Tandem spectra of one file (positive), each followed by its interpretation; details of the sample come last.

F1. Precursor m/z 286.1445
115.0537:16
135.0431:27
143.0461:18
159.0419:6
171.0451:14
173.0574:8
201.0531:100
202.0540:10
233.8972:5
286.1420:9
C17H19NO3, seen as [M+H]+. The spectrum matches Piperine, O=C(C=CC=Cc1ccc2c(c1)OCO2)N1CCCCC1 (MSI level 2). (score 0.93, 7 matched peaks). Eluted at 9.9 min.
Peaks: 286.1420 = C17H20NO3+ precursor; 201.0531 = C12H9O3+ (loss of C5H11N); 135.0431 = C8H7O2+ (loss of C9H13NO); 115.0537 = C9H7+ (loss of C8H13NO3)

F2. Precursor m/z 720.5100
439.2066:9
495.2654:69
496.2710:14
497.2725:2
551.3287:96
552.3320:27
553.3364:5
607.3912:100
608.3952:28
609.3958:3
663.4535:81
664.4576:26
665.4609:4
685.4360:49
Not annotated. Eluted at 11.8 min.

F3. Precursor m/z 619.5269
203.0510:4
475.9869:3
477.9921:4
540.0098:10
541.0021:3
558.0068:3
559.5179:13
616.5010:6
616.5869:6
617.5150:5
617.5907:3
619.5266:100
No confident match or formula. Eluted at 11.9 min.

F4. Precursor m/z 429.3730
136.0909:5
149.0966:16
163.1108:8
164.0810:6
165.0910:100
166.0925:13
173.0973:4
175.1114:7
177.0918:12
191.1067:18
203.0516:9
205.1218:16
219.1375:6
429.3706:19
Composition C29H49O2+; not identified further. Estimated probability 0.98. Eluted at 10.0 min.
Peaks: 429.3706 = C29H49O2+ precursor; 219.1375 = C14H19O2+; 205.1218 = C13H17O2+; 191.1067 = C12H15O2+; 175.1114 = C12H15O+; 165.0910 = C10H13O2+; 163.1108 = C11H15O+
Candidates for C29H48O2 [M+H]+, with the chance of each: 0.26 Cc1c(C)c2c(c(C)c1O)CCC(C)(C=CCC(C)CCCC(C)CCCC(C)C)O2; 0.74 other

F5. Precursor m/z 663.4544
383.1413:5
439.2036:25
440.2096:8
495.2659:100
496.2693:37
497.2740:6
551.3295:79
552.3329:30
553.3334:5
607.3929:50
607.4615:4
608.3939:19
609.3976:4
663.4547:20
Tris(2,4-di-tert-butylphenyl)phosphate, C42H63O4P, [M+H]+, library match (level 2). SMILES CC(C)(C)c1ccc(OP(=O)(Oc2ccc(C(C)(C)C)cc2C(C)(C)C)Oc2ccc(C(C)(C)C)cc2C(C)(C)C)c(C(C)(C)C)c1 Regioisomers cannot be ruled out by MS2. Co-elutes with F2, which gives this ion as a fragment: possibly formed in the source. Eluted at 11.7 min.
Peaks: 663.4547 = C42H64O4P+ precursor; 495.2659 = C30H40O4P+ (loss of C12H24); 439.2036 = C26H32O4P+; 383.1413 = C22H24O4P+

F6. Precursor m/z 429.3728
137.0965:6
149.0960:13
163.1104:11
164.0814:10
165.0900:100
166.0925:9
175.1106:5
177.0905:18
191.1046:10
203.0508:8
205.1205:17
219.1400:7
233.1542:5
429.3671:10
Composition C29H49O2+; not identified further. Estimated probability 0.99. Eluted at 10.5 min.
Peaks: 429.3671 = C29H49O2+ precursor; 205.1205 = C13H17O2+; 177.0905 = C11H13O2+; 175.1106 = C12H15O+; 165.0900 = C10H13O2+; 163.1104 = C11H15O+; 149.0960 = C10H13O+
Candidates, with the chance of each: 0.12 Cc1c(C)c2c(c(C)c1O)C=CC(C)(CCCC(C)CCCC(C)CCCC(C)C)O2 as [M+H]+; 0.09 Tocopherylquinone, CC1=C(C)C(=O)C(CCC(C)(O)CCCC(C)CCCC(C)CCCC(C)C)=C(C)C1=O as [M+H-H2O]+; 0.04 Cc1c(C)c2c(c(C)c1O)CCC(C)(CCCC(C)CCCC(C)CCCC(C)(C)O)O2 as [M+H-H2O]+; 0.03 13-hydroxy-alpha-tocopherol, Cc1c(C)c2c(c(C)c1O)CCC(C)(CCCC(C)CCCC(C)CCCC(C)CO)O2 as [M+H-H2O]+; 0.72 other

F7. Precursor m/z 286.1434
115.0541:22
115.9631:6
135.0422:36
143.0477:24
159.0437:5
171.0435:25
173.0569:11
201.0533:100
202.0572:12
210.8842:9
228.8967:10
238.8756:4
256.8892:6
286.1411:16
Composition C17H20NO3+; not identified further. Estimated probability 1.00. Eluted at 10.8 min.
Peaks: 286.1411 = C17H20NO3+ precursor; 201.0533 = C12H9O3+ (loss of C5H11N); 171.0435 = C11H7O2+ (loss of C6H13NO); 159.0437 = C10H7O2+ (loss of C7H13NO); 143.0477 = C10H7O+ (loss of C7H13NO2); 115.0541 = C9H7+ (loss of C8H13NO3)

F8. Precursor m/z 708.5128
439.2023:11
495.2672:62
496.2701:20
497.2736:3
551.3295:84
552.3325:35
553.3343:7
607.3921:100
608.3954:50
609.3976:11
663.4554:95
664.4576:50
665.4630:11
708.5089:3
No annotation. Eluted at 11.7 min.

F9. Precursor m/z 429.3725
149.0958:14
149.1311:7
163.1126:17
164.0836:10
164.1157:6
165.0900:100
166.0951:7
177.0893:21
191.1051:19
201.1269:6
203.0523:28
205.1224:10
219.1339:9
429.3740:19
Composition C29H49O2+; not identified further. Estimated probability 0.98. Eluted at 11.0 min.
Peaks: 429.3740 = C29H49O2+ precursor; 205.1224 = C13H17O2+; 201.1269 = C14H17O+; 191.1051 = C12H15O2+; 177.0893 = C11H13O2+; 165.0900 = C10H13O2+; 149.1311 = C11H17+; 149.0958 = C10H13O+
Candidates for C29H48O2 [M+H]+, with the chance of each: 0.26 Cc1c(C)c2c(c(C)c1O)CCC(C)(C=CCC(C)CCCC(C)CCCC(C)C)O2; 0.74 other

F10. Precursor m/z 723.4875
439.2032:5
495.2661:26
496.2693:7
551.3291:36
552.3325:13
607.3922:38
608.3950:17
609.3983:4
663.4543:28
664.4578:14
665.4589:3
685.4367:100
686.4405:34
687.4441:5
No annotation. Eluted at 11.8 min.

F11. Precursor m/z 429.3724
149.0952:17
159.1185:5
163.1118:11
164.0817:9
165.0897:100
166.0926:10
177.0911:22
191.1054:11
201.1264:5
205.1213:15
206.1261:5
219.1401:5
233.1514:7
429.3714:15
Composition C29H49O2+; not identified further. Estimated probability 0.98. Eluted at 13.2 min.
Peaks: 429.3714 = C29H49O2+ precursor; 233.1514 = C15H21O2+ (loss of C14H28); 205.1213 = C13H17O2+; 201.1264 = C14H17O+; 191.1054 = C12H15O2+; 177.0911 = C11H13O2+; 165.0897 = C10H13O2+; 163.1118 = C11H15O+; 149.0952 = C10H13O+
Candidates for C29H48O2 [M+H]+, with the chance of each: 0.26 Cc1c(C)c2c(c(C)c1O)CCC(C)(C=CCC(C)CCCC(C)CCCC(C)C)O2; 0.74 other

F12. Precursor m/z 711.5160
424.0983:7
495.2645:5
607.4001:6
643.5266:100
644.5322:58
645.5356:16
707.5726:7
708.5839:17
No annotation. Eluted at 12.6 min.

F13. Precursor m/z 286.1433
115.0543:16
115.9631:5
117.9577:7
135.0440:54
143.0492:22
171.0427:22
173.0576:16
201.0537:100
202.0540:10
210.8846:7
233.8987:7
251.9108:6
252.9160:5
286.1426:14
Putatively Piperine (C17H19NO3, [M+H]+): C1CCCN(C(=O)C=CC=Cc2ccc3c(c2)OCO3)C1. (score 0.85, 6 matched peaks). Eluted at 10.5 min.
Peaks: 286.1426 = C17H20NO3+ precursor; 201.0537 = C12H9O3+ (loss of C5H11N); 171.0427 = C11H7O2+ (loss of C6H13NO); 143.0492 = C10H7O+ (loss of C7H13NO2); 135.0440 = C8H7O2+ (loss of C9H13NO); 115.0543 = C9H7+ (loss of C8H13NO3)

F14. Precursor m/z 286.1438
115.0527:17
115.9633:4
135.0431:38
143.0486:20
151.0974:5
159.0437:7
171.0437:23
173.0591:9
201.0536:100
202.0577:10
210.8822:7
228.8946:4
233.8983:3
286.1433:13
[M+H]+, C17H19NO3, C1CCCN(C(=O)C=CC=Cc2ccc3c(c2)OCO3)C1, Piperine [level 2]. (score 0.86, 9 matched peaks). Eluted at 10.8 min.
Peaks: 286.1433 = C17H20NO3+ precursor; 201.0536 = C12H9O3+ (loss of C5H11N); 173.0591 = C11H9O2+ (loss of C6H11NO); 171.0437 = C11H7O2+ (loss of C6H13NO); 159.0437 = C10H7O2+ (loss of C7H13NO); 143.0486 = C10H7O+ (loss of C7H13NO2); 135.0431 = C8H7O2+ (loss of C9H13NO)

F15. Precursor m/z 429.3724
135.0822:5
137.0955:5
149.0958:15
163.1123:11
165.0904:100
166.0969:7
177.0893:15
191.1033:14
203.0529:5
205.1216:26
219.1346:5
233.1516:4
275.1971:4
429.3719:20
Composition C29H49O2+; not identified further. Estimated probability 0.98. Eluted at 10.5 min.
Peaks: 429.3719 = C29H49O2+ precursor; 233.1516 = C15H21O2+ (loss of C14H28); 205.1216 = C13H17O2+; 177.0893 = C11H13O2+; 165.0904 = C10H13O2+; 149.0958 = C10H13O+; 137.0955 = C9H13O+
Candidates for C29H48O2 [M+H]+, with the chance of each: 0.26 Cc1c(C)c2c(c(C)c1O)CCC(C)(C=CCC(C)CCCC(C)CCCC(C)C)O2; 0.74 other

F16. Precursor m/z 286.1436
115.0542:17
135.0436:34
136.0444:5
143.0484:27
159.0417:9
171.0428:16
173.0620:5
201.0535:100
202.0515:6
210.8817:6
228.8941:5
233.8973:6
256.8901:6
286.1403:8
[M+H]+, C17H19NO3, O=C(C=CC=Cc1ccc2c(c1)OCO2)N1CCCCC1, Piperine [level 2]. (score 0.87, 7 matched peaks). Eluted at 10.4 min.
Peaks: 286.1403 = C17H20NO3+ precursor; 201.0535 = C12H9O3+ (loss of C5H11N); 171.0428 = C11H7O2+ (loss of C6H13NO); 143.0484 = C10H7O+ (loss of C7H13NO2); 135.0436 = C8H7O2+ (loss of C9H13NO); 115.0542 = C9H7+ (loss of C8H13NO3)

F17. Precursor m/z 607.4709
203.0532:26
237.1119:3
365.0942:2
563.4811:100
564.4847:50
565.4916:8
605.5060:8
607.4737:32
Unknown. Eluted at 11.5 min.

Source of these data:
Source given for the study: food metagenome
Instrument: maXis
Preparation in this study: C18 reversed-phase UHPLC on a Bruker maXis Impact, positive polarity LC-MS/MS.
Setting: food
Method: maXis Impact C18 RP-UHPLC positive mode
Material: Raw Honey
Data set: GFOP CMI workshop test data
MassIVE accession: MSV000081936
